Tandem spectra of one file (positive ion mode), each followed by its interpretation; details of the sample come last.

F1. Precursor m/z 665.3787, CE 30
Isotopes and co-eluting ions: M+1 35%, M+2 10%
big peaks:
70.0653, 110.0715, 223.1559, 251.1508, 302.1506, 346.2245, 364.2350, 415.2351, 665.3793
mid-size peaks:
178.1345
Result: Ion C34H49N8O6+, likely [M+H]+ of C34H48N8O6; structure open. (p = 0.99). RT = 400 s.
Annotated peaks: 70.0653 = C4H8N+; 110.0715 = C5H8N3+; 178.1345 = C10H16N3+; 223.1559 = C11H19N4O+; 251.1508 = C12H19N4O2+; 302.1506 = C16H20N3O3+; 346.2245 = C18H28N5O2+; 364.2350 = C18H30N5O3+; 415.2351 = C22H31N4O4+; 665.3793 = precursor

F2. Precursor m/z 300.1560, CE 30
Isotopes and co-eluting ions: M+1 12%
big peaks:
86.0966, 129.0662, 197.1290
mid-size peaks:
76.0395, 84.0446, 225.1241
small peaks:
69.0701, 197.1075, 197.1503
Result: The ion is C13H22N3O5+. (p = 0.95). RT = 413 s.
Annotated peaks: 76.0395 = C2H6NO2+; 84.0446 = C4H6NO+; 86.0966 = C5H12N+; 129.0662 = C5H9N2O2+ (loss of C8H13NO3); 197.1290 = C10H17N2O2+ (loss of C3H5NO3); 225.1241 = C11H17N2O3+ (loss of C2H5NO2)

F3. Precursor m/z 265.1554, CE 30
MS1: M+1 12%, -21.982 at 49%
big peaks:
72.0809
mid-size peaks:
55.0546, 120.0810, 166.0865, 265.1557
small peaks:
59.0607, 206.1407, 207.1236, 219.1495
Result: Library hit: Valylphenylalanine; C14H20N2O3; [M+H]+; C(c1ccccc1)C(NC(=O)C(N)C(C)C)C(=O)O. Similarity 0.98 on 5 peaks. RT = 406 s.
Annotated peaks: 55.0546 = C4H7+; 72.0809 = C4H10N+ valine immonium; 120.0810 = C8H10N+ phenylalanine immonium; 166.0865 = C9H12NO2+ (piece *NC(Cc1ccccc1)C(=O)O); 219.1495 = C13H19N2O+ (loss of CH2O2); 265.1557 = precursor

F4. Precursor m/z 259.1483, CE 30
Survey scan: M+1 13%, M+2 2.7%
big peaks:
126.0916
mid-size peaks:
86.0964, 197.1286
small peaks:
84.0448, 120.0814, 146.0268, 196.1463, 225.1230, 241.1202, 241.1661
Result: The ion is C12H23N2O2S+. (p = 0.94). RT = 410 s.
Annotated peaks: 86.0964 = C5H12N+ (loss of C7H11NO2S); 126.0916 = C7H12NO+ (loss of C5H11NOS); 197.1286 = C10H17N2O2+ (loss of C2H6S)

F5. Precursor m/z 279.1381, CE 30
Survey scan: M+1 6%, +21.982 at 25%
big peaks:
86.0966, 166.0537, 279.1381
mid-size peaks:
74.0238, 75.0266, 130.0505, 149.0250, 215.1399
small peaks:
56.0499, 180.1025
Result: Ion C11H23N2O4S+, likely [M+H]+ of C11H22N2O4S; structure open. (p = 0.97). RT = 414 s.
Annotated peaks: 74.0238 = C2H4NO2+; 75.0266 = C3H7S+; 86.0966 = C5H12N+ (loss of C6H11NO4S); 130.0505 = C5H8NO3+ (loss of C6H15NOS); 166.0537 = C5H12NO3S+ (loss of C6H11NO); 215.1399 = C10H19N2O3+ (loss of CH4OS); 279.1381 = precursor
Candidates for C11H22N2O4S [M+H]+, with the chance of each: Ile-Met(O), CCC(C)C(N)C(=O)NC(CC[S+](C)[O-])C(=O)O, p=0.22; CC(C)CC(N)C(=O)NC(CCS(C)=O)C(=O)O, p=0.18; something else, p=0.60

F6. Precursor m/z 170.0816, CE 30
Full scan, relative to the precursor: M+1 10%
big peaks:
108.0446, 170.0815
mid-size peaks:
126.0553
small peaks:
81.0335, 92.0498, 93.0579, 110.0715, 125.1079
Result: The ion is C8H12NO3+. (p = 1.00). RT = 398 s.
Annotated peaks: 108.0446 = C6H6NO+ (loss of C2H6O2); 126.0553 = C6H8NO2+ (loss of C2H4O); 170.0815 = precursor

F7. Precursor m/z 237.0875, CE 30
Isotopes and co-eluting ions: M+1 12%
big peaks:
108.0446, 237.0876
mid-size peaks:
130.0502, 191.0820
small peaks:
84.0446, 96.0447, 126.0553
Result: Ion C11H13N2O4+, likely [M+H]+ of C11H12N2O4; structure open. (p = 0.77). RT = 403 s.
Annotated peaks: 84.0446 = C4H6NO+ (loss of C7H7NO3); 96.0447 = C5H6NO+ (loss of C6H7NO3); 108.0446 = C6H6NO+ (loss of C5H7NO3); 126.0553 = C6H8NO2+ (loss of C5H5NO2); 130.0502 = C5H8NO3+ (loss of C6H5NO); 191.0820 = C10H11N2O2+ (loss of CH2O2); 237.0876 = precursor

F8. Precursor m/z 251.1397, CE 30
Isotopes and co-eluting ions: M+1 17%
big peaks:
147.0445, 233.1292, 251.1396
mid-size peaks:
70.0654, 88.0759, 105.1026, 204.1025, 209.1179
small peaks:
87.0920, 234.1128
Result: Ion C13H19N2O3+, likely [M+H]+ of C13H18N2O3; structure open. (p = 0.98). RT = 396 s.
Annotated peaks: 70.0654 = C4H8N+ (loss of C9H11NO3); 88.0759 = C4H10NO+ (loss of C9H9NO2); 105.1026 = C4H13N2O+ (loss of C9H6O2); 147.0445 = C9H7O2+ (loss of C4H12N2O); 204.1025 = C12H14NO2+ (loss of CH5NO); 209.1179 = C12H17O3+ (loss of CH2N2); 233.1292 = C13H17N2O2+ (loss of H2O); 251.1396 = precursor
Candidates for C13H18N2O3 [M+H]+, with the chance of each: 1-Coumaroyl-2-hydroxyputrescine, NCCC(O)CNC(=O)C=Cc1ccc(O)cc1, p=0.33; something else, p=0.67

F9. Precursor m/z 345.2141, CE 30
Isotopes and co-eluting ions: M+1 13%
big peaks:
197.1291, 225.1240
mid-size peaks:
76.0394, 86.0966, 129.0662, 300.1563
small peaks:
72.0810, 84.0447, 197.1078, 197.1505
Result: Ion C15H29N4O5+, likely [M+NH4]+ of C15H25N3O5; structure open. (p = 0.70). RT = 415 s.
Annotated peaks: 76.0394 = C2H6NO2+; 84.0447 = C4H6NO+; 86.0966 = C5H12N+; 129.0662 = C5H9N2O2+; 197.1291 = C10H17N2O2+ (loss of C5H12N2O3); 225.1240 = C11H17N2O3+ (loss of C4H12N2O2); 300.1563 = C13H22N3O5+ (loss of C2H7N)
Candidates for C15H25N3O5 [M+NH4]+, with the chance of each: CCOC(=O)CNC(=O)C(CC(C)C)NC(=O)C1CCC(=O)N1, p=0.06; CCOC(=O)CNC(=O)C(NC(=O)C1CCC(=O)N1)C(C)CC (in silico), p=0.05; something else, p=0.89

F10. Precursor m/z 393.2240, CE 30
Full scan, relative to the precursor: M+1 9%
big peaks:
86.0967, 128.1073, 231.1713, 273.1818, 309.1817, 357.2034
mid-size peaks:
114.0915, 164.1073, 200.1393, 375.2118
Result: Ion C17H33N2O8+, likely [M+H]+ of C17H32N2O8; structure open. (p = 0.89). RT = 414 s.
Annotated peaks: 86.0967 = C5H12N+; 114.0915 = C6H12NO+; 128.1073 = C7H14NO+; 164.1073 = C10H14NO+; 231.1713 = C11H23N2O3+ (loss of C6H10O5); 273.1818 = C13H25N2O4+ (loss of C4H8O4); 309.1817 = C16H25N2O4+ (loss of CH8O4); 357.2034 = C17H29N2O6+ (loss of 2 H2O)

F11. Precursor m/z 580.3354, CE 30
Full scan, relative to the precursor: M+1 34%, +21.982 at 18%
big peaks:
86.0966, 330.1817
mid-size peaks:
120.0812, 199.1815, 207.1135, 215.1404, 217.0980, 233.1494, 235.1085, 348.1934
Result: Ion C28H46N5O8+, likely [M+H]+ of C28H45N5O8; structure open. (p = 1.00). RT = 408 s.
Annotated peaks: 86.0966 = C5H12N+; 120.0812 = C8H10N+; 199.1815 = C11H23N2O+; 207.1135 = C11H15N2O2+; 215.1404 = C10H19N2O3+; 217.0980 = C12H13N2O2+; 233.1494 = C10H21N2O4+; 235.1085 = C12H15N2O3+; 330.1817 = C18H24N3O3+; 348.1934 = C18H26N3O4+

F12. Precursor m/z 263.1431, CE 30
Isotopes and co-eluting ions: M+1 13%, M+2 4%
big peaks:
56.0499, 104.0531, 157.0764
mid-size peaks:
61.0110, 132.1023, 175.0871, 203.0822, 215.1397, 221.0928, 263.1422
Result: The ion is C11H23N2O3S+. (p = 1.00). RT = 387 s.
Annotated peaks: 56.0499 = C3H6N+; 61.0110 = C2H5S+; 104.0531 = C4H10NS+ (loss of C7H13NO3); 132.1023 = C6H14NO2+ (loss of C5H9NOS); 215.1397 = C10H19N2O3+ (loss of CH4S); 263.1422 = precursor

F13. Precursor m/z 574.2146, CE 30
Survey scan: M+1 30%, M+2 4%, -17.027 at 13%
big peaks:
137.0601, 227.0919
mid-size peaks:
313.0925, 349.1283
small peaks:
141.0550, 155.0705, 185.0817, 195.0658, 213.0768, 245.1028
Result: Ion C25H36NO14+, likely [M+NH4]+ of C25H32O14; structure open. (p = 1.00). RT = 391 s.
Annotated peaks: 137.0601 = C8H9O2+; 227.0919 = C11H15O5+; 313.0925 = C14H17O8+; 349.1283 = C18H21O7+

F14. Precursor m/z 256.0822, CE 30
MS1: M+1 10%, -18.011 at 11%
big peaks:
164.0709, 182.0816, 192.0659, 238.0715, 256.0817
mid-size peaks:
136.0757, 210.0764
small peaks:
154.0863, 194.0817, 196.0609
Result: The ion is C11H14NO6+. (p = 0.99). RT = 413 s.
Annotated peaks: 136.0757 = C8H10NO+ (loss of C3H4O5); 154.0863 = C8H12NO2+ (loss of C3H2O4); 164.0709 = C9H10NO2+ (loss of C2H4O4); 182.0816 = C9H12NO3+ (loss of C2H2O3); 192.0659 = C10H10NO3+ (loss of CH2O2 + H2O); 194.0817 = C10H12NO3+ (loss of CH2O3); 210.0764 = C10H12NO4+ (loss of CH2O2); 238.0715 = C11H12NO5+ (loss of H2O); 256.0817 = precursor

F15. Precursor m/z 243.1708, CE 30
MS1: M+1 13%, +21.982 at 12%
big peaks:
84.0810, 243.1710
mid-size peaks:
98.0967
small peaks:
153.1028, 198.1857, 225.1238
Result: Ion C12H23N2O3+, likely [M+H]+ of C12H22N2O3; structure open. (p = 0.97). RT = 404 s.
Annotated peaks: 84.0810 = C5H10N+ (loss of C7H13NO3); 98.0967 = C6H12N+ (loss of C6H11NO3); 243.1710 = precursor

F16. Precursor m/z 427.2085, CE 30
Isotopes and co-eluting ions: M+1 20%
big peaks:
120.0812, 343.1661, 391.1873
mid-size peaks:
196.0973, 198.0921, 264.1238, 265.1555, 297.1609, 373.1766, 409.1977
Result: Ion C20H31N2O8+, likely [M+H]+ of C20H30N2O8; structure open. Likely class: Carboxylic acids and derivatives. (p = 0.99). RT = 394 s.
Annotated peaks: 120.0812 = C8H10N+; 196.0973 = C10H14NO3+; 198.0921 = C13H12NO+; 264.1238 = C14H18NO4+ (loss of C6H13NO4); 265.1555 = C14H21N2O3+ (loss of C6H10O5); 297.1609 = C18H21N2O2+ (loss of C2H10O6); 343.1661 = C19H23N2O4+ (loss of CH8O4); 373.1766 = C20H25N2O5+ (loss of 3 H2O); 391.1873 = C20H27N2O6+ (loss of 2 H2O); 409.1977 = C20H29N2O7+ (loss of H2O)
Candidates for C20H30N2O8 [M+H]+, with the chance of each: CC(C)C(NC(=O)C(Cc1ccccc1)NCC(=O)C(O)C(O)C(O)CO)C(=O)O (in silico), p=0.13; something else, p=0.87

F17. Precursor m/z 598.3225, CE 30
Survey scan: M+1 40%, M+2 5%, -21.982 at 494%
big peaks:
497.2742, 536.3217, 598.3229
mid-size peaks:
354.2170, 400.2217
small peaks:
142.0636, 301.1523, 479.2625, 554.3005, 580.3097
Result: Ion C29H45N5NaO7+, likely [M+Na]+ of C29H45N5O7; structure open. (p = 0.98). RT = 399 s.
Annotated peaks: 142.0636 = C8H9NNa+; 400.2217 = C20H31N3NaO4+ (loss of C9H14N2O3); 497.2742 = C25H38N4NaO5+ (loss of C4H7NO2); 536.3217 = C28H43N5NaO4+ (loss of CH2O3); 598.3229 = precursor

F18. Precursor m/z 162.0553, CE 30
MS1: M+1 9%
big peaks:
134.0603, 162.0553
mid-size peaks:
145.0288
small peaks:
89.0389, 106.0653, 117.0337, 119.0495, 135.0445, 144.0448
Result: The ion is C9H8NO2+. Possibly formed in the source. (p = 0.99). RT = 413 s.
Annotated peaks: 106.0653 = C7H8N+ (loss of C2O2); 117.0337 = C8H5O+ (loss of CH3NO); 134.0603 = C8H8NO+ (loss of CO); 144.0448 = C9H6NO+ (loss of H2O); 145.0288 = C9H5O2+ (loss of NH3); 162.0553 = precursor

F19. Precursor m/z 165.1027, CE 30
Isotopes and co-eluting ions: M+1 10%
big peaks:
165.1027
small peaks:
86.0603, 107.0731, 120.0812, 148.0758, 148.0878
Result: The ion is C9H13N2O+. (p = 0.98). RT = 386 s.
Annotated peaks: 86.0603 = C4H8NO+ (loss of C5H5N); 107.0731 = C7H9N+•; 120.0812 = C8H10N+ (loss of CH3NO); 148.0758 = C9H10NO+ (loss of NH3); 165.1027 = precursor

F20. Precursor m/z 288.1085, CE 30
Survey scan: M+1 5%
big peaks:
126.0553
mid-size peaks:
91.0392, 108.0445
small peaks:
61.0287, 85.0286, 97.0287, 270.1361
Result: The ion is C12H18NO7+. (p = 1.00). RT = 410 s.
Annotated peaks: 61.0287 = C2H5O2+; 85.0286 = C4H5O2+; 91.0392 = C3H7O3+ (loss of C9H11NO4); 108.0445 = C6H6NO+ (loss of C6H12O6); 126.0553 = C6H8NO2+ (loss of C6H10O5)

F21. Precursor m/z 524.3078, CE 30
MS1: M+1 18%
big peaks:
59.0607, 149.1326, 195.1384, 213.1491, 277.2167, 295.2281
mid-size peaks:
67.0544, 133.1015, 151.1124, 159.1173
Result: Ion C24H46NO11+, likely [M+NH4]+ of C24H42O11; structure open. Likely class: Fatty Acyls. (p = 0.91). RT = 401 s.
Annotated peaks: 67.0544 = C5H7+; 133.1015 = C10H13+; 149.1326 = C11H17+; 151.1124 = C10H15O+; 159.1173 = C12H15+; 195.1384 = C12H19O2+; 213.1491 = C12H21O3+; 277.2167 = C18H29O2+; 295.2281 = C18H31O3+

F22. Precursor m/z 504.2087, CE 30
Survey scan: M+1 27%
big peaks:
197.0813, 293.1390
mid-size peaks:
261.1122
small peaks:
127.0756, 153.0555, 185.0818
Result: Ion C22H34NO12+, likely [M+NH4]+ of C22H30O12; structure open. (p = 0.98). RT = 409 s.
Annotated peaks: 153.0555 = C8H9O3+; 185.0818 = C9H13O4+; 197.0813 = C10H13O4+; 261.1122 = C15H17O4+; 293.1390 = C16H21O5+

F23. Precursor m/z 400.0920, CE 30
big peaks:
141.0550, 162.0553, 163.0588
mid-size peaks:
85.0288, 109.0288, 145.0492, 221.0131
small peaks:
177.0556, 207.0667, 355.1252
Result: The ion is C13H22NO11S+. (p = 0.99). RT = 416 s.
Annotated peaks: 85.0288 = C4H5O2+; 109.0288 = C6H5O2+; 141.0550 = C7H9O3+; 145.0492 = C6H9O4+; 162.0553 = C9H8NO2+; 163.0588 = C10H11S+

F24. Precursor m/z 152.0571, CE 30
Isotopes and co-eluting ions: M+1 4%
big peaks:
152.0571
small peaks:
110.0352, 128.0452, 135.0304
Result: The ion is C5H6N5O+. Likely class: Imidazopyrimidines. (p = 1.00). RT = 398 s.
Annotated peaks: 110.0352 = C4H4N3O+ (loss of CH2N2); 135.0304 = C5H3N4O+ (loss of NH3); 152.0571 = precursor

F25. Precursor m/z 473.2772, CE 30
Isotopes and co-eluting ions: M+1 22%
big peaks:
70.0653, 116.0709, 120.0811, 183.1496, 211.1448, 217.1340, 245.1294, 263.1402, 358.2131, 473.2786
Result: Ion C25H37N4O5+, likely [M+H]+ of C25H36N4O5; structure open. Likely class: Polypeptides. (p = 0.99). RT = 388 s.
Annotated peaks: 70.0653 = C4H8N+; 116.0709 = C5H10NO2+; 120.0811 = C8H10N+; 183.1496 = C10H19N2O+; 211.1448 = C11H19N2O2+; 217.1340 = C13H17N2O+; 245.1294 = C14H17N2O2+; 263.1402 = C14H19N2O3+; 358.2131 = C20H28N3O3+ (loss of C5H9NO2); 473.2786 = precursor
Candidates for C25H36N4O5 [M+H]+, with the chance of each: CC(C)CC(N)C(=O)N1CCCC1C(=O)NC(Cc1ccccc1)C(=O)N1CCCC1C(=O)O (in silico), p=0.12; CCC(C)C(N)C(=O)N1CCCC1C(=O)NC(Cc1ccccc1)C(=O)N1CCCC1C(=O)O (in silico), p=0.06; something else, p=0.82

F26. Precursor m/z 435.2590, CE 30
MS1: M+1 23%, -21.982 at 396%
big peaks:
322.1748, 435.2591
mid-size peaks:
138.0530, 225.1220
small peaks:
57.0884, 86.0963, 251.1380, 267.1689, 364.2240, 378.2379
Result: Ion C20H36N4NaO5+, likely [M+Na]+ of C20H36N4O5; structure open. (p = 0.99). RT = 403 s.
Annotated peaks: 138.0530 = C5H9NNaO2+; 225.1220 = C9H18N2NaO3+; 322.1748 = C14H25N3NaO4+ (loss of C6H11NO); 364.2240 = C19H30N3O4+ (loss of CH6NNaO); 435.2591 = precursor

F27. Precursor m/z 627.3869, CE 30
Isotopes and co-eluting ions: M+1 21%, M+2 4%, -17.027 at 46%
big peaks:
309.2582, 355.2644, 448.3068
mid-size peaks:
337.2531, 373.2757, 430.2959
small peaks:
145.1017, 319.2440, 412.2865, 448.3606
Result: Ion C32H55N2O10+, likely [M+NH4]+ of C32H51NO10; structure open. (p = 0.99). RT = 410 s.
Annotated peaks: 145.1017 = C11H13+; 309.2582 = C23H33+; 337.2531 = C24H33O+; 355.2644 = C24H35O2+; 373.2757 = C24H37O3+; 430.2959 = C26H40NO4+ (loss of C6H15NO6); 448.3068 = C26H42NO5+ (loss of C6H13NO5)
Candidates for C32H51NO10 [M+NH4]+, with the chance of each: CC(CCC(=O)NCC(=O)O)C1CCC2C3CCC4CC(OC5OC(CO)C(O)C(O)C5O)CCC4(C)C3CC(=O)C12C (in silico), p=0.14; CC(CCC(=O)NCC(=O)OC1OC(CO)C(O)C(O)C1O)C1CCC2C3CCC4CC(O)CCC4(C)C3CC(=O)C12C (in silico), p=0.06; something else, p=0.80

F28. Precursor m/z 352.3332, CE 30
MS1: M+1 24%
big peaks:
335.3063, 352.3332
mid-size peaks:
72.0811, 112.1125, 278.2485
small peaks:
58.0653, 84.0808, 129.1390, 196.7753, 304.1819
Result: Ion C21H42N3O+, likely [M+H]+ of C21H41N3O; structure open. Likely class: Carboximidic acids and derivatives. (p = 0.93). RT = 392 s.
Annotated peaks: 58.0653 = C3H8N+; 72.0811 = C4H10N+; 84.0808 = C5H10N+; 112.1125 = C7H14N+; 129.1390 = C7H17N2+; 278.2485 = C18H32NO+ (loss of C3H10N2); 335.3063 = C21H39N2O+ (loss of NH3); 352.3332 = precursor

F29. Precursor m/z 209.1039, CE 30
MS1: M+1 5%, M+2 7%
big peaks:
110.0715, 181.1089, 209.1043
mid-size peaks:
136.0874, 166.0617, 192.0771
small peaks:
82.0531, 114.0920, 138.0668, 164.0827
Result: The ion is C9H13N4O2+. (p = 1.00). RT = 400 s.
Annotated peaks: 110.0715 = C5H8N3+ (loss of C4H5NO2); 114.0920 = C6H12NO+ (loss of C3HN3O); 136.0874 = C7H10N3+ (loss of C2H3NO2); 138.0668 = C6H8N3O+ (loss of C3H5NO); 164.0827 = C8H10N3O+ (loss of CH3NO); 166.0617 = C7H8N3O2+ (loss of C2H5N); 181.1089 = C8H13N4O+ (loss of CO); 192.0771 = C9H10N3O2+ (loss of NH3); 209.1043 = precursor

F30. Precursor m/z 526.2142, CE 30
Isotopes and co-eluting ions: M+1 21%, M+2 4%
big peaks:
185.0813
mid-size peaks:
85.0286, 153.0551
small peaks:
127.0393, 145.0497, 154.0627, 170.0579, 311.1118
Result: Ion C21H36NO14+, likely [M+NH4]+ of C21H32O14; structure open. (p = 0.99). RT = 412 s.
Annotated peaks: 85.0286 = C4H5O2+; 153.0551 = C8H9O3+; 185.0813 = C9H13O4+

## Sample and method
Sample origin: Homo sapiens
Instrument: Thermo Q Exactive Plus Orbitrap
Sample: method: HILIC, positive mode; material: jejunum lumen supernatant; time: time point 13; factor: Time point 13
Project: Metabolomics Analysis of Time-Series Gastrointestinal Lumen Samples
